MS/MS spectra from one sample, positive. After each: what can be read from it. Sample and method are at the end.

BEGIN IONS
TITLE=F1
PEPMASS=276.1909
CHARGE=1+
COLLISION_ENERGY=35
102.0917 100 C5H12NO+
276.1916 6 precursor
72.0814 6 C4H10N+
234.1852 4
102.1188 2
84.0814 2
58.0659 2
102.0618 2
232.1658 1
258.1812 1
END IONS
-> Likely formula C12H25N3O4 ([M+H]+, ion C12H26N3O4+). Likely class: Carboxylic acids and derivatives. Estimated probability 0.72. It comes off at 410 s.

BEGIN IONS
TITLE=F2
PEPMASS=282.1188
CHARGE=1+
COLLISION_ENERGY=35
152.0566 100 C5H6N5O+
150.0778 5 C6H8N5+
110.0719 5 C5H8N3+
153.0416 4
151.0810 3
119.8714 3
221.1387 3
133.1673 2
END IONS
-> Likely formula C11H15N5O4 ([M+H]+, ion C11H16N5O4+). Estimated probability 0.93. It comes off at 350 s.

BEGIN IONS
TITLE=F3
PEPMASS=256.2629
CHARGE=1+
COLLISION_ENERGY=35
256.2632 100 precursor
88.0762 9 C4H10NO+
102.0917 6 C5H12NO+
174.1489 6
116.1070 2 C6H14NO+
89.0600 2
74.0606 2 C3H8NO+
156.1382 2 C9H18NO+
57.0706 2 C4H9+
71.0861 2 C5H11+
193.1337 2
133.0861 1
85.1016 1 C6H13+
83.0860 1 C6H11+
130.1223 1 C7H16NO+
100.0759 1 C5H10NO+
69.0705 1 C5H9+
200.2005 1 C12H26NO+ (C4H8 lost)
END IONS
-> Composition C16H34NO+; not identified further. Likely class: Fatty Acyls. Possibly formed in the source. Estimated probability 1.00. It comes off at 116 s.

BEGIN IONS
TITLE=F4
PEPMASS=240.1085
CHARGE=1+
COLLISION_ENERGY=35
104.0709 100 C4H10NO2+
137.0458 58 C5H5N4O+
86.0605 21 C4H8NO+
194.1378 5
170.1289 2
104.0988 2
137.0878 1
152.1180 1
END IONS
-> Likely formula C9H13N5O3 ([M+H]+, ion C9H14N5O3+). Estimated probability 0.96. It comes off at 284 s.

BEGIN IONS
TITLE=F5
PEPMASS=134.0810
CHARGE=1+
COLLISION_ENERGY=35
90.0556 100 C3H8NO2+ (C2H4O lost)
118.0503 53 C4H8NO3+ (CH4 lost)
91.0548 46
53.9894 30
END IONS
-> Composition C5H12NO3+; not identified further. Estimated probability 0.96. It comes off at 410 s.
Ranked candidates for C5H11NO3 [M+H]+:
2-(1-hydroxyethylamino)propanoic acid, CC(O)NC(C)C(=O)O, p=0.07
2-[1-hydroxyethyl(methyl)amino]acetic acid, CC(O)N(C)CC(=O)O, p=0.04
none of these, p=0.89

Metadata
Species: Mus musculus
MS platform: Thermo Q Exactive Orbitrap
Health: diabetic pregnancy (hyperglycemic)
Genotype: Akita diabetic dam
Treatment: 13C-glucose infusion of dam for 3 hours
Material: fetal brain
Time: embryonic day 18
Study: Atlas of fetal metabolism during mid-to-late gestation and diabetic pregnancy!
